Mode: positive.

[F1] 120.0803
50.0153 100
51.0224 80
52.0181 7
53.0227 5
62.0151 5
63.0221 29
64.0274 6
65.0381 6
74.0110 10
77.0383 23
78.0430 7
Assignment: Ion formula C8H10N+; adduct and structure open. Observed at 1.5 min.

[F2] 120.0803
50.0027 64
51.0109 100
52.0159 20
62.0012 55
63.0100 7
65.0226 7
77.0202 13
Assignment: Ion formula C8H10N+; adduct and structure open. Observed at 1.5 min.

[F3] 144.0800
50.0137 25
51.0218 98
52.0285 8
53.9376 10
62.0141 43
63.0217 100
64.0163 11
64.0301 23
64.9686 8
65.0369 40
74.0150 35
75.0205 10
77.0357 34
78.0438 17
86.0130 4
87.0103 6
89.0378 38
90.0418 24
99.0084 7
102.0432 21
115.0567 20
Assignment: Ion formula C10H10N+; adduct and structure open. Class: Quinolines and derivatives. Observed at 1.6 min.

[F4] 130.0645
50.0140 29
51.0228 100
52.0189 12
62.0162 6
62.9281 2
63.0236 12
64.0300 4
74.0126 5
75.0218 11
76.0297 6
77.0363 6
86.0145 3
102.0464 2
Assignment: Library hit: Quinoline; C9H7N; [M+H]+; c1ccc2ncccc2c1. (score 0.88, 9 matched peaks). Observed at 1.6 min.

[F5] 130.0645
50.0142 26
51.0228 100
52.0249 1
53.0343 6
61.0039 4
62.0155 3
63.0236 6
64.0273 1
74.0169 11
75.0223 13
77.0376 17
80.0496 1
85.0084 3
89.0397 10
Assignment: C9H7N, seen as [M+H]+. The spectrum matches Quinoline, c1ccc2ncccc2c1 (MSI level 2). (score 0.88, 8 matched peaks). Observed at 1.6 min.

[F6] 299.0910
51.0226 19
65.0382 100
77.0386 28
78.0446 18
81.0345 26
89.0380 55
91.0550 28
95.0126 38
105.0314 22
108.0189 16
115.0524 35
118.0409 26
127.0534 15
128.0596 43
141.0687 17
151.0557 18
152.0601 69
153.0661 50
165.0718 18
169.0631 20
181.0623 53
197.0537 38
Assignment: C17H15O5+; most likely C17H14O5 as [M+H]+. No structure assigned. Observed at 1.7 min.

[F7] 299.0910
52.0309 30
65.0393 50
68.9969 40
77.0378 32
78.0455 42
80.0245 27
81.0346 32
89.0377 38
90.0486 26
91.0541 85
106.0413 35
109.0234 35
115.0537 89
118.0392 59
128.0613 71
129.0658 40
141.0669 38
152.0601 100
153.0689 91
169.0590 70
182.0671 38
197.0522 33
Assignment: C17H15O5+; most likely C17H14O5 as [M+H]+. No structure assigned. Observed at 1.7 min.

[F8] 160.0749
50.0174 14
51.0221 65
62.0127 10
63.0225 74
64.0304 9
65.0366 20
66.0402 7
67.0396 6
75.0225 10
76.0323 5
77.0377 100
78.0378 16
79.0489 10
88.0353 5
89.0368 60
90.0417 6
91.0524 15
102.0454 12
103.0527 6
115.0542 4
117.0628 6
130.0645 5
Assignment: Ion formula C10H10NO+; adduct and structure open. Observed at 1.7 min.

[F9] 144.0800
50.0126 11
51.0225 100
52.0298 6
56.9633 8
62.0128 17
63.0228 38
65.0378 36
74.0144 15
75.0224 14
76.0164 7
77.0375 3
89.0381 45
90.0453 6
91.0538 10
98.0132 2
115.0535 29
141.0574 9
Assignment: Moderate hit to 2-Methylquinoline, c1ccc2nc(C)ccc2c1; C10H9N as [M+H]+. The formula is firmer than the structure. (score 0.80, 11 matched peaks). Observed at 1.8 min.

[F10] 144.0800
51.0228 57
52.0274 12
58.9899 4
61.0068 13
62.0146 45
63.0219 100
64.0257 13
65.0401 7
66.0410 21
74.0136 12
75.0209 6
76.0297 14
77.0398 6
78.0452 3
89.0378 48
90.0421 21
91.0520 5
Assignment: Ion formula C10H10N+; adduct and structure open. Class: Quinolines and derivatives. Observed at 1.8 min.

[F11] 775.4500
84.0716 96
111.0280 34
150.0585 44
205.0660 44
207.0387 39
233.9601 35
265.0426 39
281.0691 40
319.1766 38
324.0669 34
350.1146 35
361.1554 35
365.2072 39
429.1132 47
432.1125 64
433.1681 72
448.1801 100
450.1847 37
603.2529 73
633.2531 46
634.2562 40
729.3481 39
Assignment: Unknown. Observed at 1.8 min.

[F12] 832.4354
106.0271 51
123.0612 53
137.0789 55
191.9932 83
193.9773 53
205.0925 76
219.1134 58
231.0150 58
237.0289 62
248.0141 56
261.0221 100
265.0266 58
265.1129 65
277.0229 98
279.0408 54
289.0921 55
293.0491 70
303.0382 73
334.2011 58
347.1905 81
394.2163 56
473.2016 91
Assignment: Not annotated. Observed at 2.2 min.

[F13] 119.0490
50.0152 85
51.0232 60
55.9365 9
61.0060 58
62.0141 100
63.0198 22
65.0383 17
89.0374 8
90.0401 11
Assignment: Ion formula C8H7O+; adduct and structure open. Observed at 2.2 min.

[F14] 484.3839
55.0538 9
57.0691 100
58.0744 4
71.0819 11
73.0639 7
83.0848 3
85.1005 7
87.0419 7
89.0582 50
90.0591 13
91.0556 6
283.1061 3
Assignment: C24H54NO8+; most likely C24H50O8 as [M+NH4]+. No structure assigned. Class: Organooxygen compounds. Observed at 2.3 min.
Possible structures for C24H50O8 [M+NH4]+ (probability): CCCCCCCCCCOCCOCCOCCOCCOCCOCCOCCO, p=0.50; CC(C)CCCCCCCOCCOCCOCCOCCOCCOCCOCCO, p=0.05; CCCCCCCCOCCOCCOCCOCCOCCOCCOCCOCC, p=0.04; not listed, p=0.41

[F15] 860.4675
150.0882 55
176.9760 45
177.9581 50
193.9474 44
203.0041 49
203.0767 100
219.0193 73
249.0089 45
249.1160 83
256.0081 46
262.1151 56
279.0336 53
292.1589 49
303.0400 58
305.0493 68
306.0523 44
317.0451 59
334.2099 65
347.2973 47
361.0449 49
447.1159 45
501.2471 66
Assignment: Not annotated. Observed at 2.4 min.

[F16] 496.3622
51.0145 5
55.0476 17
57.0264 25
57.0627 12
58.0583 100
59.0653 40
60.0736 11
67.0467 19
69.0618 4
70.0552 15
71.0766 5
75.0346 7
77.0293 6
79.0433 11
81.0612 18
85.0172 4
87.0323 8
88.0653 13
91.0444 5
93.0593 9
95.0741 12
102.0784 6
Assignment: Unassigned. Observed at 2.4 min.

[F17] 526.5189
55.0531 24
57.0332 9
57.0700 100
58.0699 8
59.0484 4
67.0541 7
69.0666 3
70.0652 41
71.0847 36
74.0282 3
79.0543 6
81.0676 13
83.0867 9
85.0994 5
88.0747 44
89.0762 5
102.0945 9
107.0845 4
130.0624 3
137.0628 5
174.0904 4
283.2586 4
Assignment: Ion formula C33H68NO3+; adduct and structure open. Observed at 2.5 min.

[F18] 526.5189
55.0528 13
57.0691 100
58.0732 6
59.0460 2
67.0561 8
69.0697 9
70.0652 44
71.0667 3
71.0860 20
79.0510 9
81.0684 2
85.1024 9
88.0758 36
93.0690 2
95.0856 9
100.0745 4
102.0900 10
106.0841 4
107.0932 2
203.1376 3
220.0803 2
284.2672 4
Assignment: Ion formula C33H68NO3+; adduct and structure open. Observed at 2.5 min.

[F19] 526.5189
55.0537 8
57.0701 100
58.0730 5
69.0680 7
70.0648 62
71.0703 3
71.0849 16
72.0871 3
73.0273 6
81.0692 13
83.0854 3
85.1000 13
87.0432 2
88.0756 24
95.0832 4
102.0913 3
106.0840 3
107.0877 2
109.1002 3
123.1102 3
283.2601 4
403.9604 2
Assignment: Ion formula C33H68NO3+; adduct and structure open. Observed at 2.7 min.

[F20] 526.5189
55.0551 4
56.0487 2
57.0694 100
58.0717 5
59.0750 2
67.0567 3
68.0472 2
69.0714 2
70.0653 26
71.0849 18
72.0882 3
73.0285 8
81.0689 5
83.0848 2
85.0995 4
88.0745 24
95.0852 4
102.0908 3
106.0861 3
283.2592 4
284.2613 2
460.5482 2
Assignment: Ion formula C33H68NO3+; adduct and structure open. Observed at 2.7 min.

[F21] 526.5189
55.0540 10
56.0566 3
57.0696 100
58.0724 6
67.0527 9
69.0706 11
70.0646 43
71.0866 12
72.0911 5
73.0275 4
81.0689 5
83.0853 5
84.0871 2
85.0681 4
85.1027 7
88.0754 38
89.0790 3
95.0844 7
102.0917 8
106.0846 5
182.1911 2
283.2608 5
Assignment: Ion formula C33H68NO3+; adduct and structure open. Observed at 2.7 min.

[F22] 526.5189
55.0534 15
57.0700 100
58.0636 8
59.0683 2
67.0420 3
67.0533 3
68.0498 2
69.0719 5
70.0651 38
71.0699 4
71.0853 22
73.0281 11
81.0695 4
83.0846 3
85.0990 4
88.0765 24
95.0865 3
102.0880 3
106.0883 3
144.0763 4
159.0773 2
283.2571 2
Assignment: Ion formula C33H68NO3+; adduct and structure open. Observed at 2.7 min.

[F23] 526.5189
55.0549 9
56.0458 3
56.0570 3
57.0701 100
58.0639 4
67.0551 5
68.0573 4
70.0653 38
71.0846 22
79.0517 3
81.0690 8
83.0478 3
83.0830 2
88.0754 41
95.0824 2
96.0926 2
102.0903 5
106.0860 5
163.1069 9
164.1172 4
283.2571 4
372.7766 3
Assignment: Ion formula C33H68NO3+; adduct and structure open. Observed at 2.8 min.

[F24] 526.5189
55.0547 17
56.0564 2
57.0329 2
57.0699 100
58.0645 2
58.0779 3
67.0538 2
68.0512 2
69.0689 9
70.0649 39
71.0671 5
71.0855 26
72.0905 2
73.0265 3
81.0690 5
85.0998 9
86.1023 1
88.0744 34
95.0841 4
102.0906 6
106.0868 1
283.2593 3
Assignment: Ion formula C33H68NO3+; adduct and structure open. Observed at 2.8 min.

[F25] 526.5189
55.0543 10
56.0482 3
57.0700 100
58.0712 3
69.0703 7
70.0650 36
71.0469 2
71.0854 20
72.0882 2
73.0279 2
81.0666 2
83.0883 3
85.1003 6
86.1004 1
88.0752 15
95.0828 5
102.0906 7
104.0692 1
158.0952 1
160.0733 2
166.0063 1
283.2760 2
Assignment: Ion formula C33H68NO3+; adduct and structure open. Observed at 2.8 min.

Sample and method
Species: Antarctic bacteria
MS platform: Agilent QTOF
Preparation in this study: In situ ethyl acetate extraction of 7-day cultures at 15 °C, dried, resuspended in methanol; 1 µL on Zorbax C8 RRHD column, water/acetonitrile gradient, Agilent QTOF MS/MS at 20 eV.
Medium: IMA
Data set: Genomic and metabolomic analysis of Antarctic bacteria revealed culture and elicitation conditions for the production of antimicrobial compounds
